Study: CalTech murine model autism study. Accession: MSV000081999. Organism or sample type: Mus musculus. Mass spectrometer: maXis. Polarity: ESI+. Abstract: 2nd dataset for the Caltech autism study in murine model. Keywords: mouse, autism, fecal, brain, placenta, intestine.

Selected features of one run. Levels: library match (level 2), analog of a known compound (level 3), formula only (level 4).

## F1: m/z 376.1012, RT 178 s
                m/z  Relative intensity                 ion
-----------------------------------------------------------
            97.0277                  53           C5H5O2+
           136.0608                1000           C5H6N5+
           137.0623                  59
           376.1008                 589 C12H19N5O7P+ precursor
Assignment: C12H19N5O7P+; most likely C12H18N5O7P as [M+H]+. No structure assigned. Class: Purine nucleotides.
Ranked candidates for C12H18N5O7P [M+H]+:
- CCOP(=O)(O)OCC1OC(n2cnc3c(N)ncnc32)C(O)C1O: 26%
- none of these: 74%

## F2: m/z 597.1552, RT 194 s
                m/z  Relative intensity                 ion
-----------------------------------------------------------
            97.0278                 238           C5H5O2+
           119.0346                  30
           136.0612                 952           C5H6N5+
           152.0562                  56          C5H6N5O+
           232.0782                  34
           250.0934                  57       C8H17N3O4P+
           268.1036                1000
           269.1064                 116
           309.0351                  36
           330.0571                 200
           348.0707                 147
           349.0805                  34
           462.1038                 500
           463.1011                 111
           597.1556                 790 C20H26N10O10P+ precursor
Assignment: C20H26N10O10P+; most likely C20H25N10O10P as [M+H]+. No structure assigned.
Ranked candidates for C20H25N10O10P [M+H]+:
- Nc1ncnc2c1ncn2C1OC(COP(=O)(O)OC2C(CO)OC(n3cnc4c(N)ncnc43)C2O)C(O)C1O: 46%
- Nc1ncnc2c1ncn2C1OC(COP(=O)(O)OC2C(O)C(CO)OC2n2cnc3c(N)ncnc32)C(O)C1O: 18%
- Nc1ncnc2c1ncn2C1OC(COP(=O)(O)OCC2OC(n3cnc4c(N)ncnc43)C(O)C2O)C(O)C1O: 3%
- Nc1ncnc2c1ncn2C1OC(CO)C(OP(=O)(O)OC2C(CO)OC(n3cnc4c(N)ncnc43)C2O)C1O: 3%
- none of these: 30%

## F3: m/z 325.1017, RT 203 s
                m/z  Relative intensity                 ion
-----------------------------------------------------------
            84.0805                  41           C5H10N+
           122.0605                  68
           134.0592                  30
           150.0544                1000          C8H8NO2+
           151.0582                 116
           152.0696                  49         C8H10NO2+
           179.0809                  30
           325.1019                 455 C14H17N2O7+ precursor
Assignment: Composition C14H17N2O7+; not identified further.

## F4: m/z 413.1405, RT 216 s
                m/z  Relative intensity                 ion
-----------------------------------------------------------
           120.0653                  31 C4H10NO3+ from *NC(C(=O)O)C(C)O
           129.1028                  32
           136.0608                 536 C5H6N5+ protonated adenine
           137.0630                  45
           162.0405                 325          C6H4N5O+
           281.0988                1000
           282.1022                 147
           413.1421                  92 C15H21N6O8+ precursor
Assignment: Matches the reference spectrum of N6-Threonylcarbamoyladenosine. Formula C15H20N6O8, ion [M+H]+, structure CC(O)C(NC(=O)Nc1ncnc2c1ncn2C1OC(CO)C(O)C1O)C(=O)O. (Nucleosides, nucleotides, and analogues / Purine nucleosides)

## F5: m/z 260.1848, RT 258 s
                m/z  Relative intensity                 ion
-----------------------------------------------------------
            85.0278                 229           C4H5O2+
            85.0902                  10
            86.0304                  15
            98.9754                  36
            99.0764                  19
           121.1025                  15
           130.9636                   7
           145.0458                  17
           156.0627                  15
           158.9932                  14
           165.0657                   8
           167.1018                  16
           175.1476                  11
           176.0184                  10
           177.0034                  77
           193.0229                   8
           194.9815                   9
           201.1107                  75         C10H17O4+
           202.1126                   8
           212.9496                   9
           213.9784                  14
           217.0697                  10
           218.0342                  13
           219.0199                  12
           224.0955                   9
           225.1101                   7
           225.1477                   9         C13H21O3+
           226.8614                   8
           232.0593                  14
           235.0130                  10
           235.0577                  14
           240.0947                  11
           242.1288                  12
           244.0450                  15
           255.9965                   9
           260.1847                1000 C13H26NO4+ precursor
Assignment: Composition C13H26NO4+; not identified further. Class: Fatty Acyls.

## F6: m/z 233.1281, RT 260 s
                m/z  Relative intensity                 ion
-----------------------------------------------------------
           130.0646                  77 C9H8N+ indolylmethyl (quinolinium)
           132.0794                  62 C9H10N+ from *Cc1c[nH]c2ccccc12
           142.0636                  38
           143.0732                  68
           144.0798                  58          C10H10N+
           146.0587                  31
           159.0912                 196 C10H11N2+ tryptophan immonium
           172.1107                  39          C12H14N+
           174.0903                  85         C11H12NO+
           216.1009                1000        C13H14NO2+
           217.1048                 129
           233.1276                 297 C13H17N2O2+ precursor
Assignment: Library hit: Tryptophan ethyl ester; C13H16N2O2; [M+H]+; CCOC(=O)C(N)Cc1c[nH]c2ccccc12. (Organic acids and derivatives / Carboxylic acids and derivatives)

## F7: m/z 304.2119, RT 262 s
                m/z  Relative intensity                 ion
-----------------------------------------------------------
            80.9476                  28
            82.9502                  24
            85.0275                 213           C4H5O2+
            86.0298                  77
            93.0359                  35
           104.0530                  30
           110.0706                  25
           113.0564                  29
           123.0504                  30
           125.1006                  22
           126.0964                  28
           129.0819                  38
           144.1013                  72         C7H14NO2+
           145.0479                  70           C6H9O4+
           149.1338                  28
           153.1109                  31
           162.0560                  25
           173.1181                  27         C12H15N+•
           188.1011                  27
           204.1255                  28
           208.1410                  31
           213.1013                  34
           215.0186                  23
           227.1254                 101         C12H19O4+
           231.1420                  34
           244.0579                  26
           245.1433                  40
           247.1057                  28
           249.1045                  24
           253.1232                  26
           257.0269                  29
           271.1774                  29
           279.9486                  26
           281.0883                  42
           284.1308                  25
           304.2127                1000 C15H30NO5+ precursor
Assignment: acylcarnitine; CAR 8:0;O; C15H29NO5; [M+H]+.

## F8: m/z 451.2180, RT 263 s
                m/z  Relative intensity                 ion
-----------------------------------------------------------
            86.0953                  41           C5H12N+
           120.0794                 654           C8H10N+
           121.0850                  56
           129.1021                  35
           143.1174                 137         C7H15N2O+
           171.1138                  75
           257.0815                  42
           273.1673                  37
           281.1115                1000       C13H17N2O5+
           282.1166                 149
           318.1803                 201       C17H24N3O3+
           319.1808                  49
           320.1881                  31
           394.2249                  47
           433.2081                  55
           451.2169                 403 C21H31N4O7+ precursor
Assignment: C21H31N4O7+; most likely C21H30N4O7 as [M+H]+. No structure assigned. Class: Polypeptides.

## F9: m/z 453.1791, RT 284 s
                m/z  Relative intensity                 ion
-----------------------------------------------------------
            86.0989                 126
            87.0553                 128          C3H7N2O+
            98.0536                  67
           104.0519                 249          C4H10NS+
           110.0717                  75
           115.0896                 103
           129.0999                 318
           136.0719                  88
           146.0618                 596         C6H12NOS+
           166.0861                 105         C9H12NO2+
           174.0564                 236        C7H12NO2S+
           175.0614                  77
           175.0857                 171        C10H11N2O+
           200.0730                 209        C9H14NO2S+
           201.1026                  82
           221.0913                 195       C11H13N2O3+
           225.1035                  82       C11H17N2OS+
           226.1518                 109
           234.1206                 117
           246.0717                 232
           247.0791                 132       C8H13N3O6+•
           262.1131                  82
           263.1059                 230         C18H15O2+
           264.1109                  82
           280.1291                1000        C15H20O5+•
           281.1365                 174         C15H21O5+
           288.1010                 519
           299.1397                 140      C14H23N2O3S+
           304.1647                  80       C16H22N3O3+
           325.1901                  71
           371.8664                  69
           374.0325                 165
           375.0414                  75
           398.8492                  71
           436.1483                 368
           453.1845                 236
Assignment: C20H29N4O6S+; most likely C20H28N4O6S as [M+H]+. No structure assigned.
Ranked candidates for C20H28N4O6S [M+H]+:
- CSCCC(NC(C)=O)C(=O)NC(CC(N)=O)C(=O)NC(Cc1ccccc1)C(=O)O (in silico): 22%
- none of these: 78%

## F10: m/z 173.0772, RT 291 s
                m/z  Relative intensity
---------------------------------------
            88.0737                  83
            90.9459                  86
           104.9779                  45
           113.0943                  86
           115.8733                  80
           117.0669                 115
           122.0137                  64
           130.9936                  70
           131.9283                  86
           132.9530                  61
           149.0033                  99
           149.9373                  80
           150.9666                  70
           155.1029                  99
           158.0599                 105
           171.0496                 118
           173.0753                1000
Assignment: No confident match or formula.

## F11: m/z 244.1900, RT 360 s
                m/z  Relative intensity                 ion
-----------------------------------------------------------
           163.1471                  34
           180.1741                  31
           181.1621                  47
           198.1834                  33
           226.1792                1000        C13H24NO2+
           227.1828                 112
           244.1891                 106 C13H26NO3+ precursor
Assignment: C13H26NO3+; most likely C13H25NO3 as [M+H]+. No structure assigned.

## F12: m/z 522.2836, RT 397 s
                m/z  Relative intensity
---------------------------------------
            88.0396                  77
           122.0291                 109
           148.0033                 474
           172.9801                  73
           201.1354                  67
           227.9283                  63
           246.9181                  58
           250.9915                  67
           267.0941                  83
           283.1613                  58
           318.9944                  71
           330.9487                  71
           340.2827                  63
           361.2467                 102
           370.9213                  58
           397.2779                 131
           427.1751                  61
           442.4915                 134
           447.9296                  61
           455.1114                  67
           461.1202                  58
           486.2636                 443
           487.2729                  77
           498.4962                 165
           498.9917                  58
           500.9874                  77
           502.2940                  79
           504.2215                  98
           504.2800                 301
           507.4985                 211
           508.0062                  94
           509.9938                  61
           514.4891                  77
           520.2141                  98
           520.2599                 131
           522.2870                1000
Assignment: No confident match or formula.

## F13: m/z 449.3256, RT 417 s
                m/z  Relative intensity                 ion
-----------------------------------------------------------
            91.0604                  53
           123.0771                  68
           139.9897                  56
           149.0931                  60
           149.1351                  86
           157.0926                  58
           159.1176                  72
           173.1319                 161           C13H17+
           213.1618                  82           C16H21+
           238.1189                  74
           245.2283                  64
           253.1913                  93
           266.1926                  58
           270.1404                  80
           273.0185                  58
           286.1930                  60
           301.1916                  78
           337.2768                 101
           348.0203                  58
           355.0067                  53
           389.1547                  68
           389.2211                 132
           391.0858                  60
           394.7879                  51
           395.2921                 109         C27H39O2+
           396.2231                  53
           396.3057                  72
           400.7383                  89
           413.1210                  60
           413.3036                1000         C27H41O3+
           414.3061                 243
           415.3118                  82
           431.3101                 457
           432.3270                  93
           433.3305                  62
           447.7311                  58
Assignment: Composition C27H45O5+; not identified further.

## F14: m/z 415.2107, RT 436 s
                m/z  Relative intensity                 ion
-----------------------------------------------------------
            81.0631                  80
            85.0245                  65
           107.0837                 110
           119.0625                  47
           119.0847                1000            C9H11+
           120.0895                 259
           129.0554                  76
           130.0614                  69
           135.0796                 216           C9H11O+
           147.0632                 106
           151.0813                  53
           159.0921                  51
           159.1203                  73
           166.9874                  51
           198.9987                  47
           217.1910                  67
           254.1571                  49
           255.2349                  53
           271.2219                  57
           278.0199                  59
           283.1277                  53
           287.1352                  49
           291.2185                  61
           324.1095                  55
           337.0840                  49
           341.1970                  61
           354.9829                 100
           363.3033                  51
           369.1953                  55
           374.2469                  71
           382.3075                  69
           392.2960                  63
           393.7392                  80
           399.1954                  57
           412.9425                  53
           415.2121                 233 C24H31O6+ precursor
Assignment: Composition C24H31O6+; not identified further.

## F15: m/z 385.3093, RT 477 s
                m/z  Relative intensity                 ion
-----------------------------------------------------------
            81.0732                  90
           106.0845                  79
           113.0950                 196           C7H13O+
           122.0277                 136
           125.8899                  93
           132.0733                  82
           133.0999                 172           C10H13+
           147.1140                 114
           159.1126                  95
           163.1598                  93
           185.1307                 256           C14H17+
           196.0060                 117
           196.0744                  84
           199.1492                 144
           212.1490                  82
           213.1667                 193
           239.1750                 251
           240.2001                  95
           241.2184                  87
           245.1810                  95
           254.2070                 104
           269.1914                 101
           280.0429                  93
           295.2398                 136           C22H31+
           308.3040                  82
           349.2869                 490           C26H37+
           350.2894                 163
           355.6926                  82
           365.3225                 248
           366.3194                  82
           367.2988                 896          C26H39O+
           368.3058                 341         C26H40O+•
           383.2154                  82
           383.2547                 101
           383.3429                 142
           385.3100                1000 C26H41O2+ precursor
Assignment: Composition C26H41O2+; not identified further.
Ranked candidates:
- CC(=O)CCCC(C)C1CCC2C3=CC=C4CC(O)CCC4(C)C3CCC21C as [M+H]+: 5%
- CC(CCC=O)C1CC=C2C3=C(CCC21C)C1(C)CCC(O)C(C)(C)C1CC3 as [M+H]+: 4%
- CC(CCCC(C)(C)O)C1CCC2C(C=CC3=CC(O)CC(O)C3)=CCCC21C as [M+H-H2O]+: 4%
- none of these: 87%

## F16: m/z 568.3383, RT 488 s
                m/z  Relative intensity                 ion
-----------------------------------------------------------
           124.9997                 105          C2H6O4P+
           184.0721                1000        C5H15NO4P+
           185.0746                  79
           385.2739                  30
           566.3117                  45
           568.3392                 596 C30H51NO7P+ precursor
Assignment: Composition C30H51NO7P+; not identified further. Class: Glycerophospholipids.

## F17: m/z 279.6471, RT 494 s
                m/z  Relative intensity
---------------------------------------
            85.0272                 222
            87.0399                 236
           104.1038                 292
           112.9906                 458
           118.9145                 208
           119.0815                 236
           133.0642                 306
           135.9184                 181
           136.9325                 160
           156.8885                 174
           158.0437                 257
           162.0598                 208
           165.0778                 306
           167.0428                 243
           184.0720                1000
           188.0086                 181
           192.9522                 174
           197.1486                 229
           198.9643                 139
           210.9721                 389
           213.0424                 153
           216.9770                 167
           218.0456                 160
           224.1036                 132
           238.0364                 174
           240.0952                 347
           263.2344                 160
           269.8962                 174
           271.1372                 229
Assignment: Unassigned.

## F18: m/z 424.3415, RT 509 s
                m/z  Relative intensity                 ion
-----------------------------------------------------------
            81.0695                   7
            83.0845                  12            C6H11+
            85.0274                 198           C4H5O2+
            86.0311                   8
            95.0851                  12            C7H11+
            97.1011                  12            C7H13+
           109.1013                   6
           144.1005                  26         C7H14NO2+
           157.0462                   8
           175.1473                   7
           263.2358                   7
           365.2683                   7
           424.3413                1000 C25H46NO4+ precursor
Assignment: Composition C25H46NO4+; not identified further. Class: Fatty Acyls.
